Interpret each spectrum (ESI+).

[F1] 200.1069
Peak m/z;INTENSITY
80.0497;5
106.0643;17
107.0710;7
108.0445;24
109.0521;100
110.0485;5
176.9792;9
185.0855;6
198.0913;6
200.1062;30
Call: Likely formula C13H13NO ([M+H]+, ion C13H14NO+). Likely class: Benzene and substituted derivatives. Estimated probability 0.99. Eluted at 5.6 min.
Peak formulas, by exact mass: 80.0497: C5H6N+; 106.0643: C7H8N+ loss of C6H6O; 108.0445: C6H6NO+ loss of C7H8; 109.0521: C6H7NO+•; 200.1062: precursor

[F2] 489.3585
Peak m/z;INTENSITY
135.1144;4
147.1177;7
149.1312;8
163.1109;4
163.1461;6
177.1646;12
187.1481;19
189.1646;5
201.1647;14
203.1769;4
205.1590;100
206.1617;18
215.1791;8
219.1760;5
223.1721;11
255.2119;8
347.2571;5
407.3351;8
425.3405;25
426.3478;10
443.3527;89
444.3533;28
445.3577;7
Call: Likely formula C30H48O5 ([M+H]+, ion C30H49O5+). Likely class: Prenol lipids. Estimated probability 0.87. Eluted at 6.5 min.
Peak formulas, by exact mass: 147.1177: C11H15+; 163.1109: C11H15O+; 177.1646: C13H21+; 187.1481: C14H19+; 189.1646: C14H21+; 201.1647: C15H21+; 205.1590: C14H21O+; 215.1791: C16H23+; 255.2119: C19H27+; 347.2571: C22H35O3+; 425.3405: C29H45O2+ loss of CH2O2 + H2O; 443.3527: C29H47O3+ loss of CH2O2
Possible structures for C30H48O5 [M+H]+ (probability): Madasiatic acid, CC1CCC2(C(=O)O)CCC3(C)C(=CCC4C5(C)CC(O)C(O)C(C)(C)C5C(O)CC43C)C2C1C 0.05; euscaphic acid, CC1CCC2(C(=O)O)CCC3(C)C(=CCC4C5(C)CC(O)C(O)C(C)(C)C5CCC43C)C2C1(C)O 0.05; bayogenin, CC1(C)CCC2(C(=O)O)CCC3(C)C(=CCC4C5(C)CC(O)C(O)C(C)(CO)C5CCC43C)C2C1 0.04; Asiatic Acid, CC1CCC2(C(=O)O)CCC3(C)C(=CCC4C5(C)CC(O)C(O)C(C)(CO)C5CCC43C)C2C1C 0.04; other 0.82

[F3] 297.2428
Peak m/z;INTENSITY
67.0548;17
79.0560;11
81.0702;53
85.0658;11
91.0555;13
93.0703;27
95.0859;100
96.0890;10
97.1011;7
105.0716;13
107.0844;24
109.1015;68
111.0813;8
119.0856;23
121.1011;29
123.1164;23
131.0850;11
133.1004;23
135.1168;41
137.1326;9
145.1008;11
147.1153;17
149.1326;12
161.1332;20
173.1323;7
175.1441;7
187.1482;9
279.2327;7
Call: The ion is C18H33O3+. Estimated probability 1.00. Eluted at 6.8 min.
Peak formulas, by exact mass: 67.0548: C5H7+; 81.0702: C6H9+; 93.0703: C7H9+; 95.0859: C7H11+; 97.1011: C7H13+; 107.0844: C8H11+; 109.1015: C8H13+; 111.0813: C7H11O+; 119.0856: C9H11+; 121.1011: C9H13+; 123.1164: C9H15+; 131.0850: C10H11+; 133.1004: C10H13+; 135.1168: C10H15+; 137.1326: C10H17+; 145.1008: C11H13+; 149.1326: C11H17+; 161.1332: C12H17+; 279.2327: C18H31O2+ loss of H2O

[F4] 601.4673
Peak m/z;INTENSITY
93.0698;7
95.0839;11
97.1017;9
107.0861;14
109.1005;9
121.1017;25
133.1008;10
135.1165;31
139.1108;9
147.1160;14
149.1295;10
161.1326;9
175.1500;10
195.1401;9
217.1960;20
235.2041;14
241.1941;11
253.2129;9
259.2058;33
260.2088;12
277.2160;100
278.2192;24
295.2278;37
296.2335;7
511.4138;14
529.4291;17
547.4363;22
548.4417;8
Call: Likely formula C34H64O8 ([M+H]+, ion C34H65O8+). Estimated probability 0.90. Eluted at 6.9 min.
Peak formulas, by exact mass: 93.0698: C7H9+; 97.1017: C7H13+; 107.0861: C8H11+; 109.1005: C8H13+; 121.1017: C9H13+; 133.1008: C10H13+; 135.1165: C10H15+; 139.1108: C9H15O+; 147.1160: C11H15+; 161.1326: C12H17+; 217.1960: C16H25+; 235.2041: C16H27O+; 241.1941: C18H25+; 259.2058: C18H27O+; 277.2160: C18H29O2+; 295.2278: C18H31O3+; 511.4138: C34H55O3+ loss of H10O5; 547.4363: C34H59O5+ loss of 3 H2O

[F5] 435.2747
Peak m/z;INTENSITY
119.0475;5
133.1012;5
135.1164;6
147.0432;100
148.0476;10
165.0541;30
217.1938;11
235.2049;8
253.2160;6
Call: Likely formula C25H38O6 ([M+H]+, ion C25H39O6+). Estimated probability 0.99. Eluted at 6.4 min.
Peak formulas, by exact mass: 133.1012: C10H13+; 135.1164: C10H15+; 147.0432: C9H7O2+; 165.0541: C9H9O3+; 217.1938: C16H25+; 235.2049: C16H27O+; 253.2160: C16H29O2+

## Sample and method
Source given for the study: food fermentation metagenome
MS platform: maXis
Preparation in this study: Standard ethanol extraction; C18 reversed-phase UHPLC, Bruker maXis Impact, positive polarity data-dependent LC-MS/MS.
Food description: black olives, pitted, extra large
Method: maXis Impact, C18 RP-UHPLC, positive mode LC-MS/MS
Extract: ethanol
Material: Olives_black
Title: GFOP - Food - Plate4 fermented
Accession: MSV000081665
